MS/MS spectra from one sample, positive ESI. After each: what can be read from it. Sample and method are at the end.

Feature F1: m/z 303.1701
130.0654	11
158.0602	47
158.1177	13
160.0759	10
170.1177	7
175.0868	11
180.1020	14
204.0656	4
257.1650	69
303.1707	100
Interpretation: C17H23N2O3+; most likely C17H22N2O3 as [M+H]+. No structure assigned. Confidence 0.97. Retention time: 296 s.
Assigned peaks: 303.1707 C17H23N2O3+ (precursor); 257.1650 C16H21N2O+; 204.0656 C11H10NO3+; 180.1020 C10H14NO2+; 175.0868 C10H11N2O+; 170.1177 C9H16NO2+; 160.0759 C10H10NO+; 158.1177 C8H16NO2+; 158.0602 C10H8NO+; 130.0654 C9H8N+

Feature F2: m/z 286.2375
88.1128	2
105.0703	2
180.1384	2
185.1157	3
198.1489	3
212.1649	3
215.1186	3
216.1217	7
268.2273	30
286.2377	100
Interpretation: C16H32NO3+; most likely C16H31NO3 as [M+H]+. No structure assigned. Confidence 0.92. Retention time: 300 s.
Assigned peaks: 286.2377 C16H32NO3+ (precursor); 268.2273 C16H30NO2+; 212.1649 C12H22NO2+; 198.1489 C11H20NO2+; 105.0703 C8H9+; 88.1128 C5H14N+

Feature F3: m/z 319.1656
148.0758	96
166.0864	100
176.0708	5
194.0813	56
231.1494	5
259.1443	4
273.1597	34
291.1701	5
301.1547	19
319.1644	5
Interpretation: C17H23N2O4+; most likely C17H22N2O4 as [M+H]+. No structure assigned. Confidence 0.95. Retention time: 300 s.
Assigned peaks: 319.1644 C17H23N2O4+ (precursor); 301.1547 C17H21N2O3+; 291.1701 C16H23N2O3+; 273.1597 C16H21N2O2+; 259.1443 C15H19N2O2+; 231.1494 C14H19N2O+; 194.0813 C10H12NO3+; 176.0708 C10H10NO2+; 166.0864 C9H12NO2+; 148.0758 C9H10NO+

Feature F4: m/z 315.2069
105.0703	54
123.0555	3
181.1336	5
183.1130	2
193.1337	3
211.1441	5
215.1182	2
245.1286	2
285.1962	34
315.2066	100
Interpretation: Ion formula probably C19H27N2O2+. Confidence 0.53. Retention time: 299 s.
Assigned peaks: 315.2066 C19H27N2O2+ (precursor); 285.1962 C18H25N2O+; 245.1286 C14H17N2O2+; 211.1441 C11H19N2O2+; 193.1337 C11H17N2O+; 183.1130 C9H15N2O2+; 181.1336 C10H17N2O+; 123.0555 C6H7N2O+; 105.0703 C8H9+

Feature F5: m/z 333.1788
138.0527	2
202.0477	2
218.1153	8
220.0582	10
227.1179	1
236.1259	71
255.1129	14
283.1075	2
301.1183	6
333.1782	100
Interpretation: C16H26N2NaO4+; most likely C16H26N2O4 as [M+Na]+. No structure assigned. Likely class: Carboxylic acids and derivatives. Confidence 0.99. Retention time: 297 s.
Assigned peaks: 333.1782 C16H26N2NaO4+ (precursor); 236.1259 C11H19NNaO3+; 220.0582 C9H11NNaO4+; 218.1153 C11H17NNaO2+
Candidates for C16H26N2O4 [M+Na]+, with the chance of each: 0.17 O=C(CCC(=O)N1CCCC1C(=O)O)NC1CCCCCC1; 0.83 none of these

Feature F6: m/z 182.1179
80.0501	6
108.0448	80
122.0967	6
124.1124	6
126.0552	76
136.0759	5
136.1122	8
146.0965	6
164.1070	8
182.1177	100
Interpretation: C10H16NO2+; most likely C10H15NO2 as [M+H]+. No structure assigned. Confidence 0.96. Retention time: 294 s.
Assigned peaks: 182.1177 C10H16NO2+ (precursor); 164.1070 C10H14NO+; 146.0965 C10H12N+; 136.1122 C9H14N+; 136.0759 C8H10NO+; 126.0552 C6H8NO2+; 124.1124 C8H14N+; 122.0967 C8H12N+; 108.0448 C6H6NO+; 80.0501 C5H6N+

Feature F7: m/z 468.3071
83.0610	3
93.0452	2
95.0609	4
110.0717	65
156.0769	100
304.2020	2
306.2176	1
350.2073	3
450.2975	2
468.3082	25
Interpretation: C24H42N3O6+; most likely C24H41N3O6 as [M+H]+. No structure assigned. Likely class: Carboxylic acids and derivatives. Confidence 0.97. Retention time: 293 s.
Assigned peaks: 468.3082 C24H42N3O6+ (precursor); 156.0769 C6H10N3O2+; 110.0717 C5H8N3+

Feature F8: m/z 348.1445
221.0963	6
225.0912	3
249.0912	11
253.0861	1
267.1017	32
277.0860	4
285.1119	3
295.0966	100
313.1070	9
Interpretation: Ion formula C18H22NO6+; adduct and structure open. Confidence 0.99. Retention time: 295 s.
Assigned peaks: 313.1070 C18H17O5+; 295.0966 C18H15O4+; 267.1017 C17H15O3+; 249.0912 C17H13O2+; 221.0963 C16H13O+

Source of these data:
Sample origin: Mus musculus
Instrument: Q Exactive
Study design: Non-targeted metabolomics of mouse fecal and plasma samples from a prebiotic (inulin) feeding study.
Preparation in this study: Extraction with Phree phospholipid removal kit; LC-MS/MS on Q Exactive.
Treatment: inulin prebiotic
Material: feces
Extract: Phree phospholipid removal kit
Title: Plasma and Fecal Samples
